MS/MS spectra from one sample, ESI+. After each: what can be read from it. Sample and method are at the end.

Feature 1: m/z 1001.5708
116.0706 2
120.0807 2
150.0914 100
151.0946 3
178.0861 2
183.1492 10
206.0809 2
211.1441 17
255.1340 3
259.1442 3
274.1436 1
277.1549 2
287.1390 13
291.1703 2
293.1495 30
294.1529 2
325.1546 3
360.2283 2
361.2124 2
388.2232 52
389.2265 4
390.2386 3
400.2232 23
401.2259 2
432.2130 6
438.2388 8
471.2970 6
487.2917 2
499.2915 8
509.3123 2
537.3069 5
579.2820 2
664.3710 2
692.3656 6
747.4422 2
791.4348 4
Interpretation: C53H77N8O11+; most likely C53H76N8O11 as [M+H]+. No structure assigned. Elutes at 427 s.

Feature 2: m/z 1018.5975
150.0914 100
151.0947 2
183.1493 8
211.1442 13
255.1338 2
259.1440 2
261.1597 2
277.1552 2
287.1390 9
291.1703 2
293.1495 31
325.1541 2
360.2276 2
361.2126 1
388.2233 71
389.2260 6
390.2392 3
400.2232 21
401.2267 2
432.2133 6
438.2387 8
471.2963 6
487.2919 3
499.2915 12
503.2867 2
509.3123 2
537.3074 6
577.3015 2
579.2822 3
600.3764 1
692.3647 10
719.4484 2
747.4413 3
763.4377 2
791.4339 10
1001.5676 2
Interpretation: Fragments: 287.1390 C16H19N2O3+, 211.1442 C11H19N2O2+, 183.1493 C10H19N2O+, 150.0914 C9H12NO+. C53H80N9O11+; most likely C53H76N8O11 as [M+NH4]+. No structure assigned. Likely class: Peptidomimetics. Elutes at 428 s.

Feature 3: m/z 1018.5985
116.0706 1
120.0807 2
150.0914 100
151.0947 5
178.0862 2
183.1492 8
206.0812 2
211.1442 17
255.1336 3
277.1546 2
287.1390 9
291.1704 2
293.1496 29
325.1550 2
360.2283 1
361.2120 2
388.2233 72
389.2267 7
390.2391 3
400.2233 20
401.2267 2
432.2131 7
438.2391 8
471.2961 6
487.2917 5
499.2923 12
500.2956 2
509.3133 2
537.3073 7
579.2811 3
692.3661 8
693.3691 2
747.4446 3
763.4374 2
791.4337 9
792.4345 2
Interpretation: C53H80N9O11+; most likely C53H76N8O11 as [M+NH4]+. No structure assigned. Likely class: Peptidomimetics. Elutes at 435 s.

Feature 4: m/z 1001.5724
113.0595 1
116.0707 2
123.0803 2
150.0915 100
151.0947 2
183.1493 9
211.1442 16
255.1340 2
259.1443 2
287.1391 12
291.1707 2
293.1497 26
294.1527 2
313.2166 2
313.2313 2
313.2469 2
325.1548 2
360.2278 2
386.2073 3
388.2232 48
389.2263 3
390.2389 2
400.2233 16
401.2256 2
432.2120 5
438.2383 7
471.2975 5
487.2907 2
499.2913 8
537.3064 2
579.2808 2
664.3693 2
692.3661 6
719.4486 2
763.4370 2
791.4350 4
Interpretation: C53H77N8O11+; most likely C53H76N8O11 as [M+H]+. No structure assigned. Elutes at 438 s.

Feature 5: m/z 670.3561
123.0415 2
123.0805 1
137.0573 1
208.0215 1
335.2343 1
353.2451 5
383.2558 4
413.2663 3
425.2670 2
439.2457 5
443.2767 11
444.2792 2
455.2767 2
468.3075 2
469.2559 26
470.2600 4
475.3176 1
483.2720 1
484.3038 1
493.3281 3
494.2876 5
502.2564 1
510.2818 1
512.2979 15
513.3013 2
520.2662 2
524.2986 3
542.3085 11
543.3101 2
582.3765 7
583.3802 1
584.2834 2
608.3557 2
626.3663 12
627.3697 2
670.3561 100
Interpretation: Fragment formulas: 626.3663 C34H53NNaO8+, 493.3281 C30H46NaO4+, 443.2767 C25H40NaO5+, 383.2558 C23H36NaO3+, 353.2451 C22H34NaO2+, 123.0415 C5H8NaO2+. C35H53NNaO10+; most likely C35H53NO10 as [M+Na]+. No structure assigned. Elutes at 451 s.

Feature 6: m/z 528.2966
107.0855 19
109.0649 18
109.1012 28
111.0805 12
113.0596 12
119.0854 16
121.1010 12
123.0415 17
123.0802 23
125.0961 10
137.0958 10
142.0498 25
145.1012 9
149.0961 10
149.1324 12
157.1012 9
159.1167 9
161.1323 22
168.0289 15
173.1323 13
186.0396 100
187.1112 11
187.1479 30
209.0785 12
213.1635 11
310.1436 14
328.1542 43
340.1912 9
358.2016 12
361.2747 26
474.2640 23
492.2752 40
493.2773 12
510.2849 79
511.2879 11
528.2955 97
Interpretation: Ion formula probably C30H42NO7+. Elutes at 455 s.

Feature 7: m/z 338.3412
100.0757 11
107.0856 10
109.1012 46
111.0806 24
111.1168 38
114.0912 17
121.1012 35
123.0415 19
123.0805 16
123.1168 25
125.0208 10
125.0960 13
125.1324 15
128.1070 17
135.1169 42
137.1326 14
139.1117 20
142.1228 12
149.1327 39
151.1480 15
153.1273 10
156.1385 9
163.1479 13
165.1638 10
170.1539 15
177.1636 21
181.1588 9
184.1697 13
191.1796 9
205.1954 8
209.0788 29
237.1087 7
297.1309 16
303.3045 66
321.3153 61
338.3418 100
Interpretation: [M+H]+ of C22H43NO. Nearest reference: FA 22:1 amide; the fit is partial. Double-bond position and branching are not determined. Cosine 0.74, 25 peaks. Elutes at 495 s.

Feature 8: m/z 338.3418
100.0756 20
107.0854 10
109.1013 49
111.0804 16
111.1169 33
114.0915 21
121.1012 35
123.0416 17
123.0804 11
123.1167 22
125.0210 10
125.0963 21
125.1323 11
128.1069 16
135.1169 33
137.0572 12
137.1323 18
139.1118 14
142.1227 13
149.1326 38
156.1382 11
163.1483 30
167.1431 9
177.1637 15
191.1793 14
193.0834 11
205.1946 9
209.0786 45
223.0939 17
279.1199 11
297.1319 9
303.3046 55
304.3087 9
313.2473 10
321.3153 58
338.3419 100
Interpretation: C22H43NO, [M+H]+: FA 22:1 amide or an isomer (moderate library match). The chain is known only by its carbons and double bonds. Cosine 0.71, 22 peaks. Elutes at 500 s.

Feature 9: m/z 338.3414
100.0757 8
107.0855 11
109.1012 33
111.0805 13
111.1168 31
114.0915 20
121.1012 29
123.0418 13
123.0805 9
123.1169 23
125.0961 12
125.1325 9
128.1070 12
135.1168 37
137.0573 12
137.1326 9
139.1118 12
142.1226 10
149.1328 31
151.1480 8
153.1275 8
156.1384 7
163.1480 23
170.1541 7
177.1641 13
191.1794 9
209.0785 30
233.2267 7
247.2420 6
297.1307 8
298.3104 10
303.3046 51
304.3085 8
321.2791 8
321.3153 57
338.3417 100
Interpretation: [M+H]+ of C22H43NO. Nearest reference: FA 22:1 amide; the fit is partial. The chain is known only by its carbons and double bonds. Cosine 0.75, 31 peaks. Elutes at 506 s.

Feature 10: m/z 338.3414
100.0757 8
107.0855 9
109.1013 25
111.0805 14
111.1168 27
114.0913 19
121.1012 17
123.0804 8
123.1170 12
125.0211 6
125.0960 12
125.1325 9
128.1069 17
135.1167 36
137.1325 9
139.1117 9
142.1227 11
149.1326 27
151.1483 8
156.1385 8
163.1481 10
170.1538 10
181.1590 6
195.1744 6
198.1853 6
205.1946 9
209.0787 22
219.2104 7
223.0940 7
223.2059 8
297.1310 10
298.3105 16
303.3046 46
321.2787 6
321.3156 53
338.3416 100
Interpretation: Tentative: FA 22:1 amide (C22H43NO, [M+H]+). The chain is known only by its carbons and double bonds. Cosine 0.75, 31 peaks. Elutes at 511 s.

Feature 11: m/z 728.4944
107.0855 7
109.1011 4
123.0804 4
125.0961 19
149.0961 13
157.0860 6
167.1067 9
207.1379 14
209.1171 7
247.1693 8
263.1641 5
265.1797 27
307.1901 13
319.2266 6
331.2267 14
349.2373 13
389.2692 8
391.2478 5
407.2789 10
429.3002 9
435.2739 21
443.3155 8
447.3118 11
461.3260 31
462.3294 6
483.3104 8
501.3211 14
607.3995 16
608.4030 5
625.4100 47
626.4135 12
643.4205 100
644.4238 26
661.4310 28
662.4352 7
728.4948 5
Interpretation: C39H70NO11+; most likely C39H66O11 as [M+NH4]+. No structure assigned. Elutes at 522 s.

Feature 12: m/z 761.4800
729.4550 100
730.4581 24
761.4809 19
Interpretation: C41H70NaO11+; most likely C41H70O11 as [M+Na]+. No structure assigned. Elutes at 526 s.
Possible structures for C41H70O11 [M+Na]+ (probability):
  COC1CC(CC2CCC(C)C(C(C)C(=O)O)O2)OC2(OC(C)(C3CCC(C)(C4OC(C5OC(CO)(OC)C(C)CC5C)CC4C)O3)CC2C)C1C: 0.06
  COC1CC(CC(O)CCC(C)C=C(C)C(=O)O)OC2(OC(C)(C3CCC(C)(C4OC(C5OC(OC)(OC)C(C)CC5C)CC4C)O3)CC2C)C1C: 0.04
  COC(=O)C(C)C1OC(CC2CC(OC)C(C)C3(O2)OC(C)(C2CCC(C)(C4OC(C5OC(O)(CO)C(C)CC5C)CC4C)O2)CC3C)CCC1C (in silico): 0.03
  not listed: 0.87

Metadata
Species: Streptomyces sp.
MS platform: Q Exactive
Study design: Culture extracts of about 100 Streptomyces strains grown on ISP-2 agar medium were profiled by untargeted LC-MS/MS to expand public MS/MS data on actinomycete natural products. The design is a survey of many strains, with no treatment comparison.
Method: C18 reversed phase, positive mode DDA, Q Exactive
Medium: ISP-2 agar
Material: culture extract
Extract: methanol
Time: 14 days
Dataset: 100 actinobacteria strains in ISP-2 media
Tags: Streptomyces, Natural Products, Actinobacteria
